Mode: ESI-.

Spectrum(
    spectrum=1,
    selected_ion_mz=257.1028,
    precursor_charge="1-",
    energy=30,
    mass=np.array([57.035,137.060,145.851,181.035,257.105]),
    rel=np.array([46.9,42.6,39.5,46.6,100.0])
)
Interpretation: Composition C12H17O6-; not identified further. (p = 0.95). Retention 1103 s.
Peak assignments: m/z 57.035 C3H5O-; m/z 137.060 C8H9O2-; m/z 257.105 precursor

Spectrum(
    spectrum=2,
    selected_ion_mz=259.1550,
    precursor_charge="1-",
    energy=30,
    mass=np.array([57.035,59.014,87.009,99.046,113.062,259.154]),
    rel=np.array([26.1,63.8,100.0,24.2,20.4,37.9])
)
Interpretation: Composition C13H23O5-; not identified further. (p = 1.00). Retention 1103 s.
Peak assignments: m/z 57.035 C3H5O-; m/z 59.014 C2H3O2-; m/z 87.009 C3H3O3-; m/z 99.046 C5H7O2-; m/z 259.154 precursor

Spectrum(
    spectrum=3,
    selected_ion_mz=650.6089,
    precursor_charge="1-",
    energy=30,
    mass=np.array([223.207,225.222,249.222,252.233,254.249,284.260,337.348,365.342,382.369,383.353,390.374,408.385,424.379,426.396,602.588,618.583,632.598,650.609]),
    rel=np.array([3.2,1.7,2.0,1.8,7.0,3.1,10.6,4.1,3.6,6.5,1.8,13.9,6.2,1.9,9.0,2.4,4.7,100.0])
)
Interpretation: Composition C41H80NO4-; not identified further. (p = 1.00). Retention 1103 s.
Peak assignments: m/z 223.207 C15H27O-; m/z 225.222 C15H29O-; m/z 249.222 C17H29O-; m/z 252.233 C16H30NO-; m/z 254.249 C16H32NO-; m/z 284.260 C17H34NO2-; m/z 337.348 C23H45O-; m/z 365.342 C24H45O2-; m/z 382.369 C24H48NO2-; m/z 383.353 C24H47O3-; m/z 390.374 C26H48NO-; m/z 408.385 C26H50NO2-; m/z 424.379 C26H50NO3-; m/z 426.396 C26H52NO3-; m/z 602.588 C40H76NO2-; m/z 618.583 C40H76NO3-; m/z 632.598 C41H78NO3-; m/z 650.609 precursor

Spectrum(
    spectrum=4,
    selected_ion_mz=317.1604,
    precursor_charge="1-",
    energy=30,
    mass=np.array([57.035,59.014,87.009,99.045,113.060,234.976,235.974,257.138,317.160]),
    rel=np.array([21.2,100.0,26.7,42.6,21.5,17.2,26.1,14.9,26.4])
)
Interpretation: Ion formula probably C15H25O7-. (p = 0.84). Retention 1104 s.
Peak assignments: m/z 57.035 C3H5O-; m/z 59.014 C2H3O2-; m/z 87.009 C3H3O3-; m/z 99.045 C5H7O2-; m/z 113.060 C6H9O2-; m/z 317.160 precursor

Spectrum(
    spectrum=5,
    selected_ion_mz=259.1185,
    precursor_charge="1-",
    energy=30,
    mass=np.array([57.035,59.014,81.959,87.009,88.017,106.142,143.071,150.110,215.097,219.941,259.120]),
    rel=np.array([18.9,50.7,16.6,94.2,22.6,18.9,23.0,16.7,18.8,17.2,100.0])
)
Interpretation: Composition C12H19O6-; not identified further. (p = 0.99). Retention 1104 s.
Peak assignments: m/z 57.035 C3H5O-; m/z 59.014 C2H3O2-; m/z 87.009 C3H3O3-; m/z 143.071 C7H11O3-; m/z 259.120 precursor

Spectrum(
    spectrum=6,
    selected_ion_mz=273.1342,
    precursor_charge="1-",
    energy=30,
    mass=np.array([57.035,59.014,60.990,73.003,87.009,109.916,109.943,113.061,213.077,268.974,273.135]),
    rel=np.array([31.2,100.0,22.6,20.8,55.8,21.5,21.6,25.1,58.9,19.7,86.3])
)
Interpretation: Composition C13H21O6-; not identified further. (p = 1.00). Retention 1104 s.
Peak assignments: m/z 57.035 C3H5O-; m/z 59.014 C2H3O2-; m/z 87.009 C3H3O3-; m/z 113.061 C6H9O2-; m/z 213.077 C10H13O5-; m/z 273.135 precursor

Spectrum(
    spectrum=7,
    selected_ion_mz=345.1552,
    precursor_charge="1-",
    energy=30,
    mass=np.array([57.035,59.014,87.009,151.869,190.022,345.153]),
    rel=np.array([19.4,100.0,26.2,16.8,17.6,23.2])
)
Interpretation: Ion formula probably C16H25O8-. (p = 0.89). Retention 1104 s.
Peak assignments: m/z 57.035 C3H5O-; m/z 59.014 C2H3O2-; m/z 87.009 C3H3O3-; m/z 345.153 precursor

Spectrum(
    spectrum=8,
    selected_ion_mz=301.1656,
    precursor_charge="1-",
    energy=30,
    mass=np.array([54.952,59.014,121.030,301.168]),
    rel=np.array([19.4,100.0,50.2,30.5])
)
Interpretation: Composition C15H25O6-; not identified further. (p = 0.90). Retention 1104 s.
Peak assignments: m/z 59.014 C2H3O2-; m/z 121.030 C7H5O2-; m/z 301.168 precursor

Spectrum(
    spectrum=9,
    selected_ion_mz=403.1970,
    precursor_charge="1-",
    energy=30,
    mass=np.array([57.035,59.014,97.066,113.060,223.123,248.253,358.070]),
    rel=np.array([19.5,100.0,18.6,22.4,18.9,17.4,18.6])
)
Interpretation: Composition C19H31O9-; not identified further. (p = 0.99). Retention 1104 s.
Peak assignments: m/z 57.035 C3H5O-; m/z 59.014 C2H3O2-; m/z 97.066 C6H9O-; m/z 113.060 C6H9O2-

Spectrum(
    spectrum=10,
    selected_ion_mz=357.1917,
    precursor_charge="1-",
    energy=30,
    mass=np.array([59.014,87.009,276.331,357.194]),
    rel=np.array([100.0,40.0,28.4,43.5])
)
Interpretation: Composition C18H29O7-; not identified further. (p = 0.91). Retention 1104 s.
Peak assignments: m/z 59.014 C2H3O2-; m/z 87.009 C3H3O3-; m/z 357.194 precursor

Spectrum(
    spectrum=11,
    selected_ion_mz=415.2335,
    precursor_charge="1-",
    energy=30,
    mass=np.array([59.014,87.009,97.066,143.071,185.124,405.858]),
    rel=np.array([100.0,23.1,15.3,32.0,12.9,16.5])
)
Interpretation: Composition C21H35O8-; not identified further. (p = 0.98). Retention 1104 s.
Peak assignments: m/z 59.014 C2H3O2-; m/z 87.009 C3H3O3-; m/z 97.066 C6H9O-; m/z 143.071 C7H11O3-

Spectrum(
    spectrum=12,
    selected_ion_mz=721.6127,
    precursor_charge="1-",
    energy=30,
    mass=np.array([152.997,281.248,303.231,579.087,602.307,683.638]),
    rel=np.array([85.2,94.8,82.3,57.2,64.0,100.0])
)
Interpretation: Not annotated. Retention 1105 s.

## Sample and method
Organism or sample type: Caenorhabditis elegans
Mass spectrometer: Thermo Orbitrap ID-X Tribrid
Medium: NGM plates with OP50, 51 mM NaCl
Genotype: wild type
Time: day 1 adult
Material: whole worms (day 1 adults)
Method: negative mode lipidomics, C18
Sample: sample source: C.Elegans tissue
Title: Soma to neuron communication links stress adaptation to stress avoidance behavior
